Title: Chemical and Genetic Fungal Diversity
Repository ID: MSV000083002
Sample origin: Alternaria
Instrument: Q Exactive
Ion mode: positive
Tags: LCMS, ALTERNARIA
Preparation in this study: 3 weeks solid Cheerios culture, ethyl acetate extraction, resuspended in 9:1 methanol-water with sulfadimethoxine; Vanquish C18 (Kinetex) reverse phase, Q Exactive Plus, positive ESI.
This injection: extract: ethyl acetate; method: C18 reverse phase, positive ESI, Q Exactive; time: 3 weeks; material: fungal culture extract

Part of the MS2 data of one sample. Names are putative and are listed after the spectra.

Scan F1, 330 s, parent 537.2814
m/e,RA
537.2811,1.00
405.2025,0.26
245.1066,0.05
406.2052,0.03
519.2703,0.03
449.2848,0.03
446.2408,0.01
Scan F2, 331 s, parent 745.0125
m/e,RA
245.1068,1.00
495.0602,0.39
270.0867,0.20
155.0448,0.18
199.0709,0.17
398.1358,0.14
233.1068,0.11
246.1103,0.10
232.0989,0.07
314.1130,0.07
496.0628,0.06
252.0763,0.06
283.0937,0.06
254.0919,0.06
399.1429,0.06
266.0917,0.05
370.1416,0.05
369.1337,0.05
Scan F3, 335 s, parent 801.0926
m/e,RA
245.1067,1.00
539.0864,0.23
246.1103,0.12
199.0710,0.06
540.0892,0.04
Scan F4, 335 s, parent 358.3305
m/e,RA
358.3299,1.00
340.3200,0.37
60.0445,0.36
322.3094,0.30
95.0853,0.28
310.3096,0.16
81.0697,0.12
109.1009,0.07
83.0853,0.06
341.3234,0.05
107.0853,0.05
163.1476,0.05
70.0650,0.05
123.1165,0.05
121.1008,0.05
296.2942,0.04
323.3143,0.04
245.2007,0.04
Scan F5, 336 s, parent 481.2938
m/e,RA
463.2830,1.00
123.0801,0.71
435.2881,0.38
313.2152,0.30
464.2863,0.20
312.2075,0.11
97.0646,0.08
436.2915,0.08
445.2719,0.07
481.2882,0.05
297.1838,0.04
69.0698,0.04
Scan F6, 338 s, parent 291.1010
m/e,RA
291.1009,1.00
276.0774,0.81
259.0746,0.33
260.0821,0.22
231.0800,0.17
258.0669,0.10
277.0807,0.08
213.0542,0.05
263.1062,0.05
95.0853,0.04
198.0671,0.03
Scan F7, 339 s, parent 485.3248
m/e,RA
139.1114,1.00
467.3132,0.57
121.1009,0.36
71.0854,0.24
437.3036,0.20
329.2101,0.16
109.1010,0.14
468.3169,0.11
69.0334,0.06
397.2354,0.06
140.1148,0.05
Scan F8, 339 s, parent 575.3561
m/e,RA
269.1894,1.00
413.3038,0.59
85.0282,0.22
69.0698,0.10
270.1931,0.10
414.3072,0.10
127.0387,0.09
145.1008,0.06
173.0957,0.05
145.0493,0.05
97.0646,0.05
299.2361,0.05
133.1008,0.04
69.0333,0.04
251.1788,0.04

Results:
F1 (537.2814): Likely formula C30H42O7 ([M+Na]+, ion C30H42NaO7+).
Peak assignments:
537.2811: precursor
519.2703: C30H40NaO6+ (H2O lost)
405.2025: C24H30NaO4+
Possible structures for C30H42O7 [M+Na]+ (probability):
Cucurbitacin I, CC(C)(O)C=CC(=O)C(C)(O)C1C(O)CC2(C)C3CC=C4C(C=C(O)C(=O)C4(C)C)C3(C)C(=O)CC12C: 21%
other: 79%
F2 (745.0125): Unassigned.
F3 (801.0926): Unassigned.
F4 (358.3305): Likely formula C21H43NO3 ([M+H]+, ion C21H44NO3+).
Peak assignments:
358.3299: precursor
340.3200: C21H42NO2+ (H2O lost)
322.3094: C21H40NO+ (2 H2O lost)
310.3096: C20H40NO+ (CH4O2 lost)
296.2942: C19H38NO+ (C2H6O2 lost)
163.1476: C12H19+
123.1165: C9H15+
109.1009: C8H13+
107.0853: C8H11+
95.0853: C7H11+
83.0853: C6H11+
81.0697: C6H9+
70.0650: C4H8N+
60.0445: C2H6NO+
F5 (481.2938): Ion formula C30H41O5+; adduct and structure open.
Peak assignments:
481.2882: precursor
463.2830: C30H39O4+ (H2O lost)
445.2719: C30H37O3+ (2 H2O lost)
435.2881: C29H39O3+ (CH2O2 lost)
313.2152: C21H29O2+
312.2075: C21H28O2+•
297.1838: C20H25O2+
123.0801: C8H11O+
97.0646: C6H9O+
69.0698: C5H9+
F6 (291.1010): Ion formula C19H15O3+; adduct and structure open.
Peak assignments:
291.1009: precursor
276.0774: C18H12O3+•
263.1062: C18H15O2+ (CO lost)
260.0821: C18H12O2+•
259.0746: C18H11O2+ (CH4O lost)
258.0669: C18H10O2+•
231.0800: C17H11O+ (C2H4O2 lost)
213.0542: C13H9O3+ (C6H6 lost)
F7 (485.3248): Ion formula C30H45O5+; adduct and structure open.
Peak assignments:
467.3132: C30H43O4+ (H2O lost)
437.3036: C29H41O3+ (CH4O2 lost)
397.2354: C25H33O4+ (C5H12O lost)
329.2101: C21H29O3+
139.1114: C9H15O+
109.1010: C8H13+
71.0854: C5H11+
69.0334: C4H5O+
F8 (575.3561): Ion formula C33H51O8+; adduct and structure open. Likely class: Steroids and steroid derivatives.
Peak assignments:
413.3038: C27H41O3+
299.2361: C21H31O+
269.1894: C19H25O+
251.1788: C19H23+
173.0957: C12H13O+
145.1008: C11H13+
145.0493: C6H9O4+
133.1008: C10H13+
127.0387: C6H7O3+
97.0646: C6H9O+
85.0282: C4H5O2+
69.0698: C5H9+
69.0333: C4H5O+
Possible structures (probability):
CC1=C(CCC(C)COC2OC(CO)C(O)C(O)C2O)OC2CC3C4CCC5=CC(=O)CCC5(C)C4CCC3(C)C12 as [M+H]+: 8%
CC(CCC1(O)OC2CC3C4CCC5=CC(=O)CCC5(C)C4CCC3(C)C2C1C)COC1OC(CO)C(O)C(O)C1O as [M+H-H2O]+: 4%
other: 88%
